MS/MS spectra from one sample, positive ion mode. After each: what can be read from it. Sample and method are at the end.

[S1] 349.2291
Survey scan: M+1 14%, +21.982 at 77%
w below 5%: 158.0930 [C6H12N3O2+ (C6H17N5O2 lost)]
m 5-20%: 116.0707 [C5H10NO2+]
vs above 50% of base peak: 175.1186 [C6H15N4O2+ (C6H14N4O2 lost)]
Annotation: Composition C12H29N8O4+; not identified further. Class: Carboxylic acids and derivatives. It comes off at 762 s. Collision energy 35.

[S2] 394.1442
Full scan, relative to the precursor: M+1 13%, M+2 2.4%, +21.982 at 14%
m 5-20%: 261.1075 [C10H17N2O6+ (C4H7NO4 lost)]
s 20-50%: 132.0654 [C5H10NO3+]
vs above 50% of base peak: 160.0602 [C6H10NO4+]
Annotation: Putatively Pentetic acid (C14H23N3O10, [M+H]+): O=C(O)CN(CCN(CC(=O)O)CC(=O)O)CCN(CC(=O)O)CC(=O)O. Belongs to Organic acids and derivatives > Carboxylic acids and derivatives. It comes off at 611 s. Collision energy 35.

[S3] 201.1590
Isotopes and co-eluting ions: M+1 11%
w below 5%: 93.0702 [C7H9+ (C3H12N2O2 lost)]; 107.0857 [C8H11+ (C2H10N2O2 lost)]; 111.1170 [C8H15+ (C2H6N2O2 lost)]
m 5-20%: 81.0703 [C6H9+ (C4H12N2O2 lost)]; 97.1014 [C7H13+ (C3H8N2O2 lost)]; 138.1275 [C9H16N+ (CH5NO2 lost)]; 149.0958; 156.1380 [C9H18NO+ (CH3NO lost)]; 167.1064
s 20-50%: 121.1011 [C9H13+ (CH8N2O2 lost)]; 139.1115 [C9H15O+ (CH6N2O lost)]; 166.1222 [C10H16NO+ (H2O + NH3 lost)]
vs above 50% of base peak: 184.1329 [C10H18NO2+ (NH3 lost)]
Annotation: Composition C10H21N2O2+; not identified further. It comes off at 122 s. Collision energy 35.

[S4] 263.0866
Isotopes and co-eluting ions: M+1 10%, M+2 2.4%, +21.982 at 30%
m 5-20%: 102.0552 [C4H8NO2+ (C5H7NO5 lost)]
vs above 50% of base peak: 130.0497 [C5H8NO3+ (C4H7NO4 lost)]
Annotation: Ion C9H15N2O7+, likely [M+H]+ of C9H14N2O7; structure open. It comes off at 529 s. Collision energy 35.
Ranked candidates for C9H14N2O7 [M+H]+: O=CN(CCN(CC(=O)O)CC(=O)O)CC(=O)O (in silico) (0.21) | other (0.79)

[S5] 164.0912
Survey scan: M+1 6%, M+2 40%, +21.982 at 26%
m 5-20%: 74.0606 [C3H8NO+ (C3H6O3 lost)]; 100.0759 [C5H10NO+ (CH2O2 + H2O lost)]; 146.0809 [C6H12NO3+ (H2O lost)]
s 20-50%: 164.0915 [precursor]
vs above 50% of base peak: 118.0863 [C5H12NO2+ (CH2O2 lost)]
Annotation: Putatively Bicine (C6H13NO4, [M+H]+): O=C(O)CN(CCO)CCO. (Organic acids and derivatives > Carboxylic acids and derivatives). It comes off at 288 s. Collision energy 35.

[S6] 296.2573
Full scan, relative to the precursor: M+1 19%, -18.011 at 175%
s 20-50%: 67.0548 [C5H7+]; 69.0704 [C5H9+]; 83.0859 [C6H11+]; 93.0702 [C7H9+]; 107.0856 [C8H11+ (C10H23NO2 lost)]; 141.1272 [C9H17O+ (C9H17NO lost)]; 183.1377 [C11H19O2+ (C7H15N lost)]
vs above 50% of base peak: 71.0861 [C5H11+]; 81.0703 [C6H9+]; 95.0858 [C7H11+]; 109.1012 [C8H13+ (C10H21NO2 lost)]; 121.1011 [C9H13+ (C9H21NO2 lost)]; 135.1165 [C10H15+ (C8H19NO2 lost)]; 153.1270 [C10H17O+ (C8H17NO lost)]
Annotation: Composition C18H34NO2+; not identified further. It comes off at 102 s. Collision energy 35.

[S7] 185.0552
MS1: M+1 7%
w below 5%: 76.9808; 111.0550 [C5H7N2O+ (C2H2O3 lost)]; 127.0497 [C5H7N2O2+ (C2H2O2 lost)]; 139.0496 [C6H7N2O2+ (CH2O2 lost)]; 140.0571 [C6H8N2O2+•]; 167.0448 [C7H7N2O3+ (H2O lost)]; 167.9873; 172.0476 [C6H8N2O4+•]
vs above 50% of base peak: 185.0554 [precursor]
Annotation: Composition C7H9N2O4+; not identified further. Class: Carboxylic acids and derivatives. It comes off at 398 s. Collision energy 35.

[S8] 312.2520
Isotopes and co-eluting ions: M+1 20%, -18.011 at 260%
s 20-50%: 67.0549 [C5H7+]; 93.0702 [C7H9+]; 95.0858 [C7H11+]; 107.0855 [C8H11+]; 121.1012 [C9H13+ (C9H21NO3 lost)]; 139.1119 [C9H15O+ (C9H19NO2 lost)]; 149.1322 [C11H17+ (C7H17NO3 lost)]; 155.1061 [C9H15O2+ (C9H19NO lost)]; 179.1425 [C12H19O+ (C6H15NO2 lost)]
vs above 50% of base peak: 81.0703 [C6H9+]; 109.1013 [C8H13+]; 165.1271 [C11H17O+ (C7H17NO2 lost)]; 173.1170 [C9H17O3+ (C9H17N lost)]; 277.2153 [C18H29O2+ (H2O + NH3 lost)]
Annotation: Composition C18H34NO3+; not identified further. It comes off at 114 s. Collision energy 35.

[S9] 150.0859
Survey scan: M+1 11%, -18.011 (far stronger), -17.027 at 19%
w below 5%: 103.0779
m 5-20%: 87.0548; 150.0862 [precursor]
vs above 50% of base peak: 86.0515; 133.0598 [C4H9N2O3+ (NH3 lost)]
Annotation: Composition C4H12N3O3+; not identified further. Another ion of the same compound would help confirm this. It comes off at 444 s. Collision energy 35.

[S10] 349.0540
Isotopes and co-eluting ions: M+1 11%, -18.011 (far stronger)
m 5-20%: 56.9657; 164.0235; 199.0754 [C13H11O2+ (C3H2O7 lost)]; 233.0442 [C12H9O5+ (C4H4O4 lost)]; 245.0459 [C13H9O5+ (C3H4O4 lost)]; 259.0241 [C13H7O6+ (C3H6O3 lost)]; 331.0463 [C16H11O8+ (H2O lost)]
s 20-50%: 217.0857 [C13H13O3+ (C3O6 lost)]; 261.0756 [C14H13O5+ (C2O4 lost)]; 269.0439 [C15H9O5+ (CH4O4 lost)]; 305.0643 [C15H13O7+ (CO2 lost)]
vs above 50% of base peak: 225.0546 [C14H9O3+ (C2H4O6 lost)]; 243.0648 [C14H11O4+ (C2H2O5 lost)]; 287.0539 [C15H11O6+ (CH2O3 lost)]
Annotation: C16H13O9+ fits the precursor and fragments; [M+H]+ of C16H12O9. Structure not assigned. It comes off at 481 s. Collision energy 35.

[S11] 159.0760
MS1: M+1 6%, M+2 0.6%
m 5-20%: 85.0764 [C4H9N2+ (C2H2O3 lost)]; 102.0552 [C4H8NO2+ (C2H3NO lost)]; 159.0763 [precursor]
vs above 50% of base peak: 131.0813 [C5H11N2O2+ (CO lost)]
Annotation: Composition C6H11N2O3+; not identified further. Class: Carboxylic acids and derivatives. It comes off at 316 s. Collision energy 35.
Ranked candidates for C6H10N2O3 [M+H]+: 5-methyl-6-oxopiperazine-2-carboxylic acid, CC1NCC(C(=O)O)NC1=O (0.12) | 4-methyl-6-oxopiperazine-2-carboxylic acid, CN1CC(=O)NC(C(=O)O)C1 (0.06) | CC1NC(C(=O)O)CNC1=O (in silico) (0.05) | other (0.77)

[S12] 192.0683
w below 5%: 99.0806 [C6H11O+ (CH3NO2S lost)]; 175.0784
m 5-20%: 71.0497 [C4H7O+ (C3H7NO2S lost)]; 122.0269 [C3H8NO2S+ (C4H6O lost)]; 156.1381
s 20-50%: 98.0966 [C6H12N+ (CH2O3S lost)]; 116.1070 [C6H14NO+ (CO2S lost)]; 174.1486
vs above 50% of base peak: 103.0214 [C4H7OS+ (C3H7NO2 lost)]
Annotation: Ion C7H14NO3S+, likely [M+H]+ of C7H13NO3S; structure open. Class: Carboxylic acids and derivatives. It comes off at 240 s. Collision energy 35.
Ranked candidates for C7H13NO3S [M+H]+: CC(=O)CCSCC(N)C(=O)O (in silico) (0.18) | 2-amino-3-(4-oxobutan-2-ylsulfanyl)propanoic acid, CC(CC=O)SCC(N)C(=O)O (0.07) | other (0.75)

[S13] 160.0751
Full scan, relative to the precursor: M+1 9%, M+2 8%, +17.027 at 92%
w below 5%: 52.0318; 63.9611; 85.0760; 91.0852; 105.9705; 115.0540 [C9H7+ (CH3NO lost)]; 117.0573 [C8H7N+•]; 133.0648 [C9H9O+ (HCN lost)]; 155.8670
m 5-20%: 132.0805 [C9H10N+ (CO lost)]
vs above 50% of base peak: 160.0753 [precursor]
Annotation: Composition C10H10NO+; not identified further. It comes off at 732 s. Collision energy 35.

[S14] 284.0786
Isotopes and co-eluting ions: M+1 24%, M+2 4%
m 5-20%: 97.0288 [C5H5O2+ (C4H13NO5S lost)]; 103.0392 [C4H7O3+ (C5H11NO4S lost)]; 105.0006 [C3H5O2S+ (C6H13NO5 lost)]; 118.0322 [C4H8NOS+ (C5H10O6 lost)]; 126.0218 [C2H8NO3S+ (C7H10O4 lost)]; 127.0389 [C6H7O3+ (C3H11NO4S lost)]; 158.0267 [C6H8NO2S+ (C3H10O5 lost)]; 171.0105 [C7H7O3S+ (C2H11NO4 lost)]; 188.0372 [C7H10NO3S+ (C2H8O4 lost)]
s 20-50%: 85.0288 [C4H5O2+ (C5H13NO5S lost)]; 164.0373 [C5H10NO3S+ (C4H8O4 lost)]
vs above 50% of base peak: 100.0218 [C4H6NS+ (C5H12O7 lost)]; 122.0270 [C3H8NO2S+ (C6H10O5 lost)]; 146.0268 [C5H8NO2S+ (C4H10O5 lost)]
Annotation: Ion C9H18NO7S+, likely [M+H]+ of C9H17NO7S; structure open. It comes off at 435 s. Collision energy 35.
Ranked candidates for C9H17NO7S [M+H]+: O=C(O)C1CSC(C(O)C(O)C(O)C(O)CO)N1 (0.16) | O=C(O)C(CS)NC1OC(CO)C(O)C(O)C1O (0.04) | O=CC(NC(CS)C(=O)O)C(O)C(O)C(O)CO (0.04) | other (0.76)

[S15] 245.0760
m 5-20%: 108.9427; 125.1071; 163.0501 [C8H7N2O2+ (CH6O4 lost)]; 184.0906
s 20-50%: 113.0544; 116.0710 [C5H10NO2+ (C4H3NO4 lost)]; 155.0448 [C6H7N2O3+ (C3H6O3 lost)]; 167.0451 [C7H7N2O3+ (C2H6O3 lost)]; 209.0558 [C9H9N2O4+ (2 H2O lost)]; 227.0064
vs above 50% of base peak: 112.0505; 125.0345 [C5H5N2O2+ (C4H8O4 lost)]; 130.0862 [C6H12NO2+ (C3HNO4 lost)]; 191.0449 [C9H7N2O3+ (3 H2O lost)]
Annotation: Composition C9H13N2O6+; not identified further. Class: Nucleoside and nucleotide analogues. It comes off at 347 s. Collision energy 35.

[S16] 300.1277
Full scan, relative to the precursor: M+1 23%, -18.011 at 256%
s 20-50%: 74.0606 [C3H8NO+]; 102.0552 [C4H8NO2+ (C6H14O7 lost)]
vs above 50% of base peak: 120.0655 [C4H10NO3+ (C6H12O6 lost)]
Annotation: Composition C10H22NO9+; not identified further. Another ion of the same compound would help confirm this. It comes off at 417 s. Collision energy 35.

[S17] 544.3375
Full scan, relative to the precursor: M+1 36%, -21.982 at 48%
m 5-20%: 86.0968 [C5H12N+]; 124.9997 [C2H6O4P+]
s 20-50%: 104.1072 [C5H14NO+]
vs above 50% of base peak: 184.0730 [C5H15NO4P+]
Annotation: Lipid: LPC 20:4 (C28H50NO7P, [M+H]+). Double-bond position and branching are not determined. It comes off at 108 s. Collision energy 35.

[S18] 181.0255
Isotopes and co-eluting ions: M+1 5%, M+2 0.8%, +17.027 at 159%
w below 5%: 55.0549 [C4H7+ (CH3O5P lost)]; 65.0390 [C5H5+ (H5O5P lost)]; 71.0497 [C4H7O+ (CH3O4P lost)]; 98.9843 [H4O4P+ (C5H6O lost)]; 105.0335; 106.0371; 110.9842 [CH4O4P+ (C4H6O lost)]; 123.0801; 135.0547; 136.9996 [C3H6O4P+ (C2H4O lost)]; 151.0152 [C4H8O4P+ (CH2O lost)]; 163.0152 [C5H8O4P+ (H2O lost)]
m 5-20%: 83.0495 [C5H7O+ (H3PO4 lost)]
vs above 50% of base peak: 181.0256 [precursor]
Annotation: Composition C5H10O5P+; not identified further. It comes off at 161 s. Collision energy 35.
Ranked candidates for C5H9O5P [M+H]+: O=P12OCC(CO)(CO1)CO2 (0.31) | O=P1(O)OCC2(COC2)CO1 (in silico) (0.06) | other (0.63)

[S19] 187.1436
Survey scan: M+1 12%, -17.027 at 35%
m 5-20%: 83.0859 [C6H11+ (C3H8N2O2 lost)]; 97.1014 [C7H13+ (C2H6N2O2 lost)]; 107.0856 [C8H11+ (CH8N2O2 lost)]; 124.1120 [C8H14N+ (CH5NO2 lost)]; 135.0800; 152.1065 [C9H14NO+ (H2O + NH3 lost)]; 153.0905
s 20-50%: 125.0959 [C8H13O+ (CH6N2O lost)]; 142.1222 [C8H16NO+ (CH3NO lost)]
vs above 50% of base peak: 170.1171 [C9H16NO2+ (NH3 lost)]
Annotation: Composition C9H19N2O2+; not identified further. It comes off at 128 s. Collision energy 35.
Ranked candidates for C9H18N2O2 [M+H]+: nonanediamide, NC(=O)CCCCCCCC(N)=O (0.37) | other (0.63)

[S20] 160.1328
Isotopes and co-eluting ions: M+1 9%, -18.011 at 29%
m 5-20%: 58.0658 [C3H8N+ (C5H10O2 lost)]; 116.0531; 126.0917 [C7H12NO+ (CH6O lost)]; 134.1173; 145.0315
s 20-50%: 116.1070 [C6H14NO+ (C2H4O lost)]
vs above 50% of base peak: 98.0967 [C6H12N+ (C2H6O2 lost)]; 144.1016 [C7H14NO2+ (CH4 lost)]
Annotation: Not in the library, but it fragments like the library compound (CCCCNC(CO)C(=O)O) offset by -1.9793 = +CH2 -O. (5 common, 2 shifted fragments) Likely C8H17NO2, observed as [M+H]+. The scaffold is a hypothesis. It comes off at 136 s. Collision energy 35.

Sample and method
Organism or sample type: Mus musculus
Instrument: Thermo Q Exactive Orbitrap
Treatment: 13C-glucose infusion of dam for 3 hours
Material: maternal serum
Time: embryonic day 12
Genotype: wild type dam
Health: normal pregnancy (euglycemic)
Sample: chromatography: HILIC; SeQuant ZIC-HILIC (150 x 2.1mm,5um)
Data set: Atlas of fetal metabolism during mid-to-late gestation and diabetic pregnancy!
